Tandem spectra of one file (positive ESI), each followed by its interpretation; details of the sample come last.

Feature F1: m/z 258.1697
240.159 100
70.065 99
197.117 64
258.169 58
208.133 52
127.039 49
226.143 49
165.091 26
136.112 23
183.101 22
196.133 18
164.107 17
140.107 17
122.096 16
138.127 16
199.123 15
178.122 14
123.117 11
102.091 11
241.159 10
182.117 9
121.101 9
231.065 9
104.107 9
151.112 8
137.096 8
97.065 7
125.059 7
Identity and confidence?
The ion is C13H24NO4+. Estimated probability 0.95. Elutes at 0.3 min.
Fragment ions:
- 258.169: C13H24NO4+ precursor
- 240.159: C13H22NO3+ (H2O lost)
- 226.143: C12H20NO3+ (CH4O lost)
- 208.133: C12H18NO2+ (CH6O2 lost)
- 197.117: C11H17O3+ (C2H7NO lost)
- 196.133: C11H18NO2+ (C2H6O2 lost)
- 183.101: C10H15O3+ (C3H9NO lost)
- 182.117: C10H16NO2+ (C3H8O2 lost)
- 178.122: C11H16NO+ (C2H8O3 lost)
- 165.091: C10H13O2+ (C3H11NO2 lost)
- 164.107: C10H14NO+ (C3H10O3 lost)
- 151.112: C10H15O+
- 140.107: C8H14NO+
- 138.127: C9H16N+
- 137.096: C9H13O+
- 136.112: C9H14N+
- 127.039: C6H7O3+
- 125.059: C7H9O2+
- 123.117: C9H15+
- 122.096: C8H12N+
- 121.101: C9H13+
- 104.107: C5H14NO+
- 102.091: C5H12NO+
- 97.065: C6H9O+
- 70.065: C4H8N+

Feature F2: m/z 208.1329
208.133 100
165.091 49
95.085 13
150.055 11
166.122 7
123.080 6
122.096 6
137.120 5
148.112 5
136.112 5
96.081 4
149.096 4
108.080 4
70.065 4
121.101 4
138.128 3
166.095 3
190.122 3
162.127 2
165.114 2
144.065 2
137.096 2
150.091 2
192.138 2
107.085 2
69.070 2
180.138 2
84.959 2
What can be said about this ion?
The ion is C12H18NO2+. Estimated probability 0.98. Elutes at 0.3 min.
Fragment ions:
- 208.133: C12H18NO2+ precursor
- 190.122: C12H16NO+ (H2O lost)
- 166.122: C10H16NO+ (C2H2O lost)
- 165.091: C10H13O2+ (C2H5N lost)
- 162.127: C11H16N+ (CH2O2 lost)
- 150.055: C8H8NO2+ (C4H10 lost)
- 149.096: C10H13O+ (C2H5NO lost)
- 148.112: C10H14N+ (C2H4O2 lost)
- 138.128: C9H16N+ (C3H2O2 lost)
- 137.096: C9H13O+ (C3H5NO lost)
- 136.112: C9H14N+ (C3H4O2 lost)
- 123.080: C8H11O+ (C4H7NO lost)
- 122.096: C8H12N+ (C4H6O2 lost)
- 121.101: C9H13+ (C3H5NO2 lost)
- 108.080: C7H10N+
- 96.081: C6H10N+
- 95.085: C7H11+
- 70.065: C4H8N+

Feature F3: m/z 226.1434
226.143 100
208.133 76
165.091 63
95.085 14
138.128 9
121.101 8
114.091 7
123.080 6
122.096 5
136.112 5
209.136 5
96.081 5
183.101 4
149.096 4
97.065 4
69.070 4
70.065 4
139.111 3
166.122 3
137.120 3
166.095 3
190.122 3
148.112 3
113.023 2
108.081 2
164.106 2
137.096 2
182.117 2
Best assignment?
The ion is C12H20NO3+. Estimated probability 0.99. Elutes at 0.3 min.
Fragment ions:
- 226.143: C12H20NO3+ precursor
- 208.133: C12H18NO2+ (H2O lost)
- 183.101: C10H15O3+ (C2H5N lost)
- 166.122: C10H16NO+ (C2H4O2 lost)
- 165.091: C10H13O2+ (C2H7NO lost)
- 149.096: C10H13O+ (C2H7NO2 lost)
- 139.111: C9H15O+ (C3H5NO2 lost)
- 138.128: C9H16N+ (C3H4O3 lost)
- 136.112: C9H14N+ (C3H6O3 lost)
- 123.080: C8H11O+
- 122.096: C8H12N+
- 121.101: C9H13+
- 114.091: C6H12NO+
- 97.065: C6H9O+
- 96.081: C6H10N+
- 95.085: C7H11+
- 70.065: C4H8N+
- 69.070: C5H9+

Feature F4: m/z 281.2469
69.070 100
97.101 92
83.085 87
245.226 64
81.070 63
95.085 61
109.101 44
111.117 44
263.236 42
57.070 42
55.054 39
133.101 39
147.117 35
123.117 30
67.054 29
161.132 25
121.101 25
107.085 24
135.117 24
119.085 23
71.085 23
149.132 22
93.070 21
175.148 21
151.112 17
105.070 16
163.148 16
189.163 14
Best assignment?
The ion is C18H33O2+. Likely class: Fatty Acyls. Estimated probability 1.00. Elutes at 0.2 min.
Fragment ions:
- 263.236: C18H31O+ (H2O lost)
- 245.226: C18H29+ (2 H2O lost)
- 163.148: C12H19+
- 151.112: C10H15O+
- 149.132: C11H17+
- 147.117: C11H15+
- 135.117: C10H15+
- 133.101: C10H13+
- 123.117: C9H15+
- 121.101: C9H13+
- 119.085: C9H11+
- 111.117: C8H15+
- 109.101: C8H13+
- 107.085: C8H11+
- 105.070: C8H9+
- 97.101: C7H13+
- 95.085: C7H11+
- 93.070: C7H9+
- 83.085: C6H11+
- 81.070: C6H9+
- 71.085: C5H11+
- 69.070: C5H9+
- 67.054: C5H7+
- 57.070: C4H9+
- 55.054: C4H7+

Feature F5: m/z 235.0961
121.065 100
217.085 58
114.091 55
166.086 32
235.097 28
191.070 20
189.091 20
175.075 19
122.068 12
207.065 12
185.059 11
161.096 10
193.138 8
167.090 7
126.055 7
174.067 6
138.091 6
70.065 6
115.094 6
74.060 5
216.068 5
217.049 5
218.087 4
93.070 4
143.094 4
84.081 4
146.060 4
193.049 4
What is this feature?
The ion is C13H15O4+. Estimated probability 0.98. Elutes at 0.2 min.
Fragment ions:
- 235.097: C13H15O4+ precursor
- 217.085: C13H13O3+ (H2O lost)
- 207.065: C11H11O4+ (C2H4 lost)
- 193.049: C10H9O4+ (C3H6 lost)
- 191.070: C11H11O3+ (C2H4O lost)
- 189.091: C12H13O2+ (CH2O2 lost)
- 185.059: C12H9O2+ (CH6O2 lost)
- 175.075: C11H11O2+ (C2H4O2 lost)
- 161.096: C11H13O+ (C2H2O3 lost)
- 121.065: C8H9O+
- 93.070: C7H9+

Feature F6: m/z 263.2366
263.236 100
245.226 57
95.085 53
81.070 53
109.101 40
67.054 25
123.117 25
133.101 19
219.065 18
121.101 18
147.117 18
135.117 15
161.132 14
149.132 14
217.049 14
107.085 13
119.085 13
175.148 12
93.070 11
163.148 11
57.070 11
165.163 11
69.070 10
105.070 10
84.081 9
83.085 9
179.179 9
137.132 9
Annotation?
Level 4: C18H31O+. Possibly an in-source product of F4. Elutes at 0.2 min.
Fragment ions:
- 263.236: C18H31O+ precursor
- 245.226: C18H29+ (H2O lost)
- 179.179: C13H23+ (C5H8O lost)
- 175.148: C13H19+ (C5H12O lost)
- 165.163: C12H21+ (C6H10O lost)
- 163.148: C12H19+
- 161.132: C12H17+
- 149.132: C11H17+
- 147.117: C11H15+
- 137.132: C10H17+
- 135.117: C10H15+
- 133.101: C10H13+
- 123.117: C9H15+
- 121.101: C9H13+
- 119.085: C9H11+
- 109.101: C8H13+
- 107.085: C8H11+
- 105.070: C8H9+
- 95.085: C7H11+
- 93.070: C7H9+
- 83.085: C6H11+
- 81.070: C6H9+
- 69.070: C5H9+
- 67.054: C5H7+
- 57.070: C4H9+

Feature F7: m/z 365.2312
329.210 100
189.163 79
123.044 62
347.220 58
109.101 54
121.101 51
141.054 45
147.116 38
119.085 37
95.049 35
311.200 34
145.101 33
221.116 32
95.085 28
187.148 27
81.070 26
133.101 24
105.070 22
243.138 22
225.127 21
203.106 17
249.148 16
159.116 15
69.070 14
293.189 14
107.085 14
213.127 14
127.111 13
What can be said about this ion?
The ion is C21H33O5+. Estimated probability 1.00. Elutes at 0.1 min.
Fragment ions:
- 347.220: C21H31O4+ (H2O lost)
- 329.210: C21H29O3+ (2 H2O lost)
- 311.200: C21H27O2+ (3 H2O lost)
- 293.189: C21H25O+ (H8O4 lost)
- 249.148: C15H21O3+
- 221.116: C13H17O3+
- 203.106: C13H15O2+
- 189.163: C14H21+
- 187.148: C14H19+
- 159.116: C12H15+
- 147.116: C11H15+
- 145.101: C11H13+
- 141.054: C7H9O3+
- 133.101: C10H13+
- 127.111: C8H15O+
- 123.044: C7H7O2+
- 121.101: C9H13+
- 119.085: C9H11+
- 109.101: C8H13+
- 107.085: C8H11+
- 105.070: C8H9+
- 95.085: C7H11+
- 95.049: C6H7O+
- 81.070: C6H9+
- 69.070: C5H9+

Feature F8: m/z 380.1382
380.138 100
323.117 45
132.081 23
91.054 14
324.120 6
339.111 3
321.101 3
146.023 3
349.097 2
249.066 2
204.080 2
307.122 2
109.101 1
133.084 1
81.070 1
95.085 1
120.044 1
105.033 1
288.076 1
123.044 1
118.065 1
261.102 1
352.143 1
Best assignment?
Level 3: C24H17N3O2 | [M+H]+ | Benzomalvin B or isomer | CN1C(=O)c2ccccc2-n2c(nc3ccccc3c2=O)C1=Cc1ccccc1. Compound class: Pyrimidodiazepines. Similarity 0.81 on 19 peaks. Elutes at 0.1 min.
Fragment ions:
- 380.138: C24H18N3O2+ precursor
- 349.097: C23H13N2O2+ (CH5N lost)
- 339.111: C22H15N2O2+ (C2H3N lost)
- 323.117: C22H15N2O+ (C2H3NO lost)
- 321.101: C22H13N2O+ (C2H5NO lost)
- 307.122: C22H15N2+ (C2H3NO2 lost)
- 288.076: C17H10N3O2+ (C7H8 lost)
- 261.102: C17H13N2O+
- 249.066: C15H9N2O2+
- 204.080: C15H10N+
- 132.081: C9H10N+
- 120.044: C7H6NO+
- 118.065: C8H8N+
- 91.054: C7H7+

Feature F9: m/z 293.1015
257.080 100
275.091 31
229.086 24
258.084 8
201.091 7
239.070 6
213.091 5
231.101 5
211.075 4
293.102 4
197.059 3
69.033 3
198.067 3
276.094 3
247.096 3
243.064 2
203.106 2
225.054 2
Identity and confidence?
C15H16O6, seen as [M+H]+. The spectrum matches Altenuene, COc1cc(O)c2c(c1)C1=CC(O)C(O)CC1(C)OC2=O (MSI level 2). A positional isomer or stereoisomer could give the same spectrum. (Organoheterocyclic compounds / Benzopyrans). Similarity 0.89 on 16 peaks. Elutes at 0.2 min.
Fragment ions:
- 293.102: C15H17O6+ precursor
- 275.091: C15H15O5+ (H2O lost)
- 257.080: C15H13O4+ (2 H2O lost)
- 239.070: C15H11O3+ (3 H2O lost)
- 231.101: C14H15O3+ (CH2O3 lost)
- 229.086: C14H13O3+ (CH2O2 + H2O lost)
- 225.054: C14H9O3+ (CH8O3 lost)
- 213.091: C14H13O2+ (CH4O4 lost)
- 211.075: C14H11O2+ (CH6O4 lost)
- 203.106: C13H15O2+ (C2H2O4 lost)
- 201.091: C13H13O2+ (C2H4O4 lost)
- 197.059: C13H9O2+ (C2H8O4 lost)
- 69.033: C4H5O+

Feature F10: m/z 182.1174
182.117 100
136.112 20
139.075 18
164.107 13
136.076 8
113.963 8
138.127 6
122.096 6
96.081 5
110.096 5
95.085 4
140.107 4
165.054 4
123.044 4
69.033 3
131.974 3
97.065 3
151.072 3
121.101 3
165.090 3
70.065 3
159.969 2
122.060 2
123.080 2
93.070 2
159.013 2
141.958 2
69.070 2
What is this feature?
The ion is C10H16NO2+. Estimated probability 0.98. Elutes at 0.3 min.
Fragment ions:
- 182.117: C10H16NO2+ precursor
- 165.090: C10H13O2+ (NH3 lost)
- 164.107: C10H14NO+ (H2O lost)
- 140.107: C8H14NO+ (C2H2O lost)
- 139.075: C8H11O2+ (C2H5N lost)
- 138.127: C9H16N+ (CO2 lost)
- 136.112: C9H14N+ (CH2O2 lost)
- 136.076: C8H10NO+ (C2H6O lost)
- 123.080: C8H11O+ (C2H5NO lost)
- 123.044: C7H7O2+ (C3H9N lost)
- 122.096: C8H12N+ (C2H4O2 lost)
- 122.060: C7H8NO+ (C3H8O lost)
- 121.101: C9H13+ (CH3NO2 lost)
- 110.096: C7H12N+ (C3H4O2 lost)
- 97.065: C6H9O+ (C4H7NO lost)
- 96.081: C6H10N+ (C4H6O2 lost)
- 95.085: C7H11+ (C3H5NO2 lost)
- 93.070: C7H9+ (C3H7NO2 lost)
- 70.065: C4H8N+
- 69.070: C5H9+
- 69.033: C4H5O+

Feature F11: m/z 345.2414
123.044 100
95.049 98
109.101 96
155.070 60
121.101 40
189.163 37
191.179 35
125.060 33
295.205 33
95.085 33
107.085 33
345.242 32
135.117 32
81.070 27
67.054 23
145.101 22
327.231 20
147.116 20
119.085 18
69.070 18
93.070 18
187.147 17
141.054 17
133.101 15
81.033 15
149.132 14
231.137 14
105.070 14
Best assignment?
The ion is C22H33O3+. Likely class: Prenol lipids. Estimated probability 1.00. Elutes at 0.1 min.
Fragment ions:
- 345.242: C22H33O3+ precursor
- 327.231: C22H31O2+ (H2O lost)
- 295.205: C21H27O+ (CH6O2 lost)
- 231.137: C15H19O2+
- 191.179: C14H23+
- 189.163: C14H21+
- 187.147: C14H19+
- 155.070: C8H11O3+
- 149.132: C11H17+
- 147.116: C11H15+
- 145.101: C11H13+
- 141.054: C7H9O3+
- 135.117: C10H15+
- 133.101: C10H13+
- 125.060: C7H9O2+
- 123.044: C7H7O2+
- 121.101: C9H13+
- 119.085: C9H11+
- 109.101: C8H13+
- 107.085: C8H11+
- 105.070: C8H9+
- 95.085: C7H11+
- 95.049: C6H7O+
- 93.070: C7H9+
- 81.070: C6H9+
- 81.033: C5H5O+
- 69.070: C5H9+
- 67.054: C5H7+

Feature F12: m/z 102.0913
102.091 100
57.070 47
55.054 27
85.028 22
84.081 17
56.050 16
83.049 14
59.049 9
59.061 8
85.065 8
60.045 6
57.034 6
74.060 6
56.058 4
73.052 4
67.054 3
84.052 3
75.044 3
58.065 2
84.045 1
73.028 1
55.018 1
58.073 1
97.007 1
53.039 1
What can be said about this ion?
The ion is C5H12NO+. Estimated probability 1.00. Elutes at 0.1 min.
Fragment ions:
- 102.091: C5H12NO+ precursor
- 85.065: C5H9O+ (NH3 lost)
- 84.081: C5H10N+ (H2O lost)
- 74.060: C3H8NO+ (C2H4 lost)
- 67.054: C5H7+ (H2O + NH3 lost)
- 60.045: C2H6NO+ (C3H6 lost)
- 59.049: C3H7O+ (C2H5N lost)
- 57.070: C4H9+ (CH3NO lost)
- 57.034: C3H5O+ (C2H7N lost)
- 56.050: C3H6N+ (C2H6O lost)
- 55.054: C4H7+ (CH5NO lost)

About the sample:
Sample origin: Alternaria
MS platform: Q Exactive
Study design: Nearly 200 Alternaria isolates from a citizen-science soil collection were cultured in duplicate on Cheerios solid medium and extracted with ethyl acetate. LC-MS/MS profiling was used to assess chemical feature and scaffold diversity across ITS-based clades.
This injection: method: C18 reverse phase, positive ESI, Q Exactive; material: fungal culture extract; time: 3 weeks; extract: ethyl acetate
Title: Chemical and Genetic Fungal Diversity
MassIVE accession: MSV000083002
